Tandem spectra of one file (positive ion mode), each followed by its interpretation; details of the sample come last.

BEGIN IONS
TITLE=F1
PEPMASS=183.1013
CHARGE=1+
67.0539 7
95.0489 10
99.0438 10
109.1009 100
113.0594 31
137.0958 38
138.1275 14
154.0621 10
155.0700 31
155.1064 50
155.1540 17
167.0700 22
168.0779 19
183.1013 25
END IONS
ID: C10H15O3+; most likely C10H14O3 as [M+H]+. No structure assigned. Confidence 0.92. RT = 18.0 min.
Annotated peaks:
- 67.0539 = C5H7+
- 95.0489 = C6H7O+ (loss of C4H8O2)
- 99.0438 = C5H7O2+ (loss of C5H8O)
- 109.1009 = C8H13+ (loss of C2H2O3)
- 113.0594 = C6H9O2+ (loss of C4H6O)
- 137.0958 = C9H13O+ (loss of CH2O2)
- 155.0700 = C8H11O3+ (loss of C2H4)
- 155.1064 = C9H15O2+ (loss of CO)
- 167.0700 = C9H11O3+ (loss of CH4)
- 168.0779 = C9H12O3+•
- 183.1013 = C10H15O3+ (precursor)

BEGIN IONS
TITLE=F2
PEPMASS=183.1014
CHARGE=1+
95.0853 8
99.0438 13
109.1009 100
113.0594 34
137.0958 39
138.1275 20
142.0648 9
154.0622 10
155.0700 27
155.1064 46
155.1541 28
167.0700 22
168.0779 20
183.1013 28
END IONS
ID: Ion formula C10H15O3+; adduct and structure open. Confidence 1.00. RT = 18.1 min.
Annotated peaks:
- 95.0853 = C7H11+ (loss of C3H4O3)
- 99.0438 = C5H7O2+ (loss of C5H8O)
- 109.1009 = C8H13+ (loss of C2H2O3)
- 113.0594 = C6H9O2+ (loss of C4H6O)
- 137.0958 = C9H13O+ (loss of CH2O2)
- 155.0700 = C8H11O3+ (loss of C2H4)
- 155.1064 = C9H15O2+ (loss of CO)
- 167.0700 = C9H11O3+ (loss of CH4)
- 168.0779 = C9H12O3+•
- 183.1013 = C10H15O3+ (precursor)
Candidates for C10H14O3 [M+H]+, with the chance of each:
- Camphoric anhydride, CC12CCC(C(=O)OC1=O)C2(C)C 0.08
- 3a,7a-dimethyl-4,5,6,7-tetrahydro-2-benzofuran-1,3-dione, CC12CCCCC1(C)C(=O)OC2=O 0.03
- not listed 0.89

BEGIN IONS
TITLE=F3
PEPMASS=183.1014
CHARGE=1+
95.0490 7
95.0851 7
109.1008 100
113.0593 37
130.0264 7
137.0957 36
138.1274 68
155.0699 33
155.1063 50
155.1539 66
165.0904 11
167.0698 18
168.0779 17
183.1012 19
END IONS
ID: Ion formula C10H15O3+; adduct and structure open. Confidence 1.00. RT = 18.6 min.
Annotated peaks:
- 95.0490 = C6H7O+ (loss of C4H8O2)
- 95.0851 = C7H11+ (loss of C3H4O3)
- 109.1008 = C8H13+ (loss of C2H2O3)
- 113.0593 = C6H9O2+ (loss of C4H6O)
- 137.0957 = C9H13O+ (loss of CH2O2)
- 155.0699 = C8H11O3+ (loss of C2H4)
- 155.1063 = C9H15O2+ (loss of CO)
- 165.0904 = C10H13O2+ (loss of H2O)
- 167.0698 = C9H11O3+ (loss of CH4)
- 168.0779 = C9H12O3+•
- 183.1012 = C10H15O3+ (precursor)
Candidates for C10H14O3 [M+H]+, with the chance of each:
- Camphoric anhydride, CC12CCC(C(=O)OC1=O)C2(C)C 0.08
- 3a,7a-dimethyl-4,5,6,7-tetrahydro-2-benzofuran-1,3-dione, CC12CCCCC1(C)C(=O)OC2=O 0.03
- not listed 0.89

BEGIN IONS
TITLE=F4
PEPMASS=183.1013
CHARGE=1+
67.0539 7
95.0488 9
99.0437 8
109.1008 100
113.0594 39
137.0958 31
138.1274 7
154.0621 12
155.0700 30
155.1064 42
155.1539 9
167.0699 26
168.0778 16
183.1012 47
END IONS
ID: C10H15O3+; most likely C10H14O3 as [M+H]+. No structure assigned. Confidence 0.92. RT = 18.0 min.
Annotated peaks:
- 67.0539 = C5H7+
- 95.0488 = C6H7O+ (loss of C4H8O2)
- 99.0437 = C5H7O2+ (loss of C5H8O)
- 109.1008 = C8H13+ (loss of C2H2O3)
- 113.0594 = C6H9O2+ (loss of C4H6O)
- 137.0958 = C9H13O+ (loss of CH2O2)
- 154.0621 = C8H10O3+•
- 155.0700 = C8H11O3+ (loss of C2H4)
- 155.1064 = C9H15O2+ (loss of CO)
- 167.0699 = C9H11O3+ (loss of CH4)
- 168.0778 = C9H12O3+•
- 183.1012 = C10H15O3+ (precursor)

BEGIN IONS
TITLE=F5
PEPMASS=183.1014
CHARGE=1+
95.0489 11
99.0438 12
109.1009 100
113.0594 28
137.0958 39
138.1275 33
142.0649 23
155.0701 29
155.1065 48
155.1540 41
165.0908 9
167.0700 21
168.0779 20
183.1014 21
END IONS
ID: Ion formula C10H15O3+; adduct and structure open. Confidence 1.00. RT = 18.3 min.
Annotated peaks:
- 95.0489 = C6H7O+ (loss of C4H8O2)
- 99.0438 = C5H7O2+ (loss of C5H8O)
- 109.1009 = C8H13+ (loss of C2H2O3)
- 113.0594 = C6H9O2+ (loss of C4H6O)
- 137.0958 = C9H13O+ (loss of CH2O2)
- 155.0701 = C8H11O3+ (loss of C2H4)
- 155.1065 = C9H15O2+ (loss of CO)
- 165.0908 = C10H13O2+ (loss of H2O)
- 167.0700 = C9H11O3+ (loss of CH4)
- 168.0779 = C9H12O3+•
- 183.1014 = C10H15O3+ (precursor)
Candidates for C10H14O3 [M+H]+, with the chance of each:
- Camphoric anhydride, CC12CCC(C(=O)OC1=O)C2(C)C 0.08
- 3a,7a-dimethyl-4,5,6,7-tetrahydro-2-benzofuran-1,3-dione, CC12CCCCC1(C)C(=O)OC2=O 0.03
- not listed 0.89

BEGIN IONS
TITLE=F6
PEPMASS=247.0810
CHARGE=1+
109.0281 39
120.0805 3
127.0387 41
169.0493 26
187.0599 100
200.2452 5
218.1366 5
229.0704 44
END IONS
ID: Ion formula C10H15O7+; adduct and structure open. Confidence 0.94. RT = 18.5 min.
Annotated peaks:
- 109.0281 = C6H5O2+
- 127.0387 = C6H7O3+
- 169.0493 = C8H9O4+ (loss of C2H6O3)
- 187.0599 = C8H11O5+ (loss of C2H4O2)
- 229.0704 = C10H13O6+ (loss of H2O)

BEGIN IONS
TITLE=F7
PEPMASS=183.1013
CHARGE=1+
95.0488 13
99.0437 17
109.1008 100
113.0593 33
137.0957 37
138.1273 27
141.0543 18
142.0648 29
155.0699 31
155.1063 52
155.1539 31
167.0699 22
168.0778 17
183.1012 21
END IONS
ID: Ion formula C10H15O3+; adduct and structure open. Confidence 1.00. RT = 18.2 min.
Annotated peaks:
- 95.0488 = C6H7O+ (loss of C4H8O2)
- 99.0437 = C5H7O2+ (loss of C5H8O)
- 109.1008 = C8H13+ (loss of C2H2O3)
- 113.0593 = C6H9O2+ (loss of C4H6O)
- 137.0957 = C9H13O+ (loss of CH2O2)
- 141.0543 = C7H9O3+ (loss of C3H6)
- 155.0699 = C8H11O3+ (loss of C2H4)
- 155.1063 = C9H15O2+ (loss of CO)
- 167.0699 = C9H11O3+ (loss of CH4)
- 168.0778 = C9H12O3+•
- 183.1012 = C10H15O3+ (precursor)
Candidates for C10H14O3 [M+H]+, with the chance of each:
- Camphoric anhydride, CC12CCC(C(=O)OC1=O)C2(C)C 0.08
- 3a,7a-dimethyl-4,5,6,7-tetrahydro-2-benzofuran-1,3-dione, CC12CCCCC1(C)C(=O)OC2=O 0.03
- not listed 0.89

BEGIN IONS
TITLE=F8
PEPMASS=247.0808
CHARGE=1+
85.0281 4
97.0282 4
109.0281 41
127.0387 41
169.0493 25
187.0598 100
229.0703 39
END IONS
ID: Ion formula C10H15O7+; adduct and structure open. Confidence 0.94. RT = 18.4 min.
Annotated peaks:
- 85.0281 = C4H5O2+
- 109.0281 = C6H5O2+
- 127.0387 = C6H7O3+
- 169.0493 = C8H9O4+ (loss of C2H6O3)
- 187.0598 = C8H11O5+ (loss of C2H4O2)
- 229.0703 = C10H13O6+ (loss of H2O)

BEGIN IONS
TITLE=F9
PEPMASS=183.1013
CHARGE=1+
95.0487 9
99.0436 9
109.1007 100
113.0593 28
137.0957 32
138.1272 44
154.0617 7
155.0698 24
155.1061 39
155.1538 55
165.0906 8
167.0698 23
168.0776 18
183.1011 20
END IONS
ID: Ion formula C10H15O3+; adduct and structure open. Confidence 1.00. RT = 18.5 min.
Annotated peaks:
- 95.0487 = C6H7O+ (loss of C4H8O2)
- 99.0436 = C5H7O2+ (loss of C5H8O)
- 109.1007 = C8H13+ (loss of C2H2O3)
- 113.0593 = C6H9O2+ (loss of C4H6O)
- 137.0957 = C9H13O+ (loss of CH2O2)
- 155.0698 = C8H11O3+ (loss of C2H4)
- 155.1061 = C9H15O2+ (loss of CO)
- 165.0906 = C10H13O2+ (loss of H2O)
- 167.0698 = C9H11O3+ (loss of CH4)
- 168.0776 = C9H12O3+•
- 183.1011 = C10H15O3+ (precursor)
Candidates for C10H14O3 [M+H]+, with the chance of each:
- Camphoric anhydride, CC12CCC(C(=O)OC1=O)C2(C)C 0.08
- 3a,7a-dimethyl-4,5,6,7-tetrahydro-2-benzofuran-1,3-dione, CC12CCCCC1(C)C(=O)OC2=O 0.03
- not listed 0.89

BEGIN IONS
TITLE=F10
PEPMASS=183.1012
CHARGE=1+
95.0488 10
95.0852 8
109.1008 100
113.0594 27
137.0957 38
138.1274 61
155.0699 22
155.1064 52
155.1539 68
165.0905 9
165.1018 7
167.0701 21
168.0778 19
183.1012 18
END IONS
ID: Ion formula C10H15O3+; adduct and structure open. Confidence 1.00. RT = 18.6 min.
Annotated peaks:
- 95.0488 = C6H7O+ (loss of C4H8O2)
- 95.0852 = C7H11+ (loss of C3H4O3)
- 109.1008 = C8H13+ (loss of C2H2O3)
- 113.0594 = C6H9O2+ (loss of C4H6O)
- 137.0957 = C9H13O+ (loss of CH2O2)
- 155.0699 = C8H11O3+ (loss of C2H4)
- 155.1064 = C9H15O2+ (loss of CO)
- 165.0905 = C10H13O2+ (loss of H2O)
- 167.0701 = C9H11O3+ (loss of CH4)
- 168.0778 = C9H12O3+•
- 183.1012 = C10H15O3+ (precursor)
Candidates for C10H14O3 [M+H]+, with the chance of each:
- Camphoric anhydride, CC12CCC(C(=O)OC1=O)C2(C)C 0.08
- 3a,7a-dimethyl-4,5,6,7-tetrahydro-2-benzofuran-1,3-dione, CC12CCCCC1(C)C(=O)OC2=O 0.03
- not listed 0.89

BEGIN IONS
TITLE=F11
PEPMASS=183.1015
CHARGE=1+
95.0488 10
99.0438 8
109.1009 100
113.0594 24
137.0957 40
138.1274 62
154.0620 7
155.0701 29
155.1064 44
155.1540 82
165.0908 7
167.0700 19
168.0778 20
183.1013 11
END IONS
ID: Ion formula C10H15O3+; adduct and structure open. Confidence 1.00. RT = 18.7 min.
Annotated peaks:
- 95.0488 = C6H7O+ (loss of C4H8O2)
- 99.0438 = C5H7O2+ (loss of C5H8O)
- 109.1009 = C8H13+ (loss of C2H2O3)
- 113.0594 = C6H9O2+ (loss of C4H6O)
- 137.0957 = C9H13O+ (loss of CH2O2)
- 155.0701 = C8H11O3+ (loss of C2H4)
- 155.1064 = C9H15O2+ (loss of CO)
- 165.0908 = C10H13O2+ (loss of H2O)
- 167.0700 = C9H11O3+ (loss of CH4)
- 168.0778 = C9H12O3+•
- 183.1013 = C10H15O3+ (precursor)
Candidates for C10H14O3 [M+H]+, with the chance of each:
- Camphoric anhydride, CC12CCC(C(=O)OC1=O)C2(C)C 0.09
- 3a,7a-dimethyl-4,5,6,7-tetrahydro-2-benzofuran-1,3-dione, CC12CCCCC1(C)C(=O)OC2=O 0.03
- not listed 0.88

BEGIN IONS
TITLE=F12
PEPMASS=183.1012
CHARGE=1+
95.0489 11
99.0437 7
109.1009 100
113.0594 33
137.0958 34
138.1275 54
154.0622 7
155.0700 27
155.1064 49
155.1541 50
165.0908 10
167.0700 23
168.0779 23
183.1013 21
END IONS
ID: Ion formula C10H15O3+; adduct and structure open. Confidence 1.00. RT = 18.4 min.
Annotated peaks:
- 95.0489 = C6H7O+ (loss of C4H8O2)
- 99.0437 = C5H7O2+ (loss of C5H8O)
- 109.1009 = C8H13+ (loss of C2H2O3)
- 113.0594 = C6H9O2+ (loss of C4H6O)
- 137.0958 = C9H13O+ (loss of CH2O2)
- 155.0700 = C8H11O3+ (loss of C2H4)
- 155.1064 = C9H15O2+ (loss of CO)
- 165.0908 = C10H13O2+ (loss of H2O)
- 167.0700 = C9H11O3+ (loss of CH4)
- 168.0779 = C9H12O3+•
- 183.1013 = C10H15O3+ (precursor)
Candidates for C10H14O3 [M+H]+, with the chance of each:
- Camphoric anhydride, CC12CCC(C(=O)OC1=O)C2(C)C 0.08
- 3a,7a-dimethyl-4,5,6,7-tetrahydro-2-benzofuran-1,3-dione, CC12CCCCC1(C)C(=O)OC2=O 0.03
- not listed 0.89

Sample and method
Organism or sample type: Streptomyces tendae
Mass spectrometer: LTQ Orbitrap XL
Preparation in this study: Culture in AM3 medium with 3% sea salt for one week; cell-free supernatant extracted three times with ethyl acetate, dried; LC-HRMS/MS on LTQ Orbitrap XL.
Medium: AM3 medium with 3% sea salt
Genome: PRJNA600621
Method: LTQ Orbitrap XL
Extract: ethyl acetate
Strain: VITAKN
Material: culture supernatant extract
Title: Streptomyces tendae VITAKN with quorum sensing inhibitory activity
Keywords: Streptomyces tendae VITAKN
MassIVE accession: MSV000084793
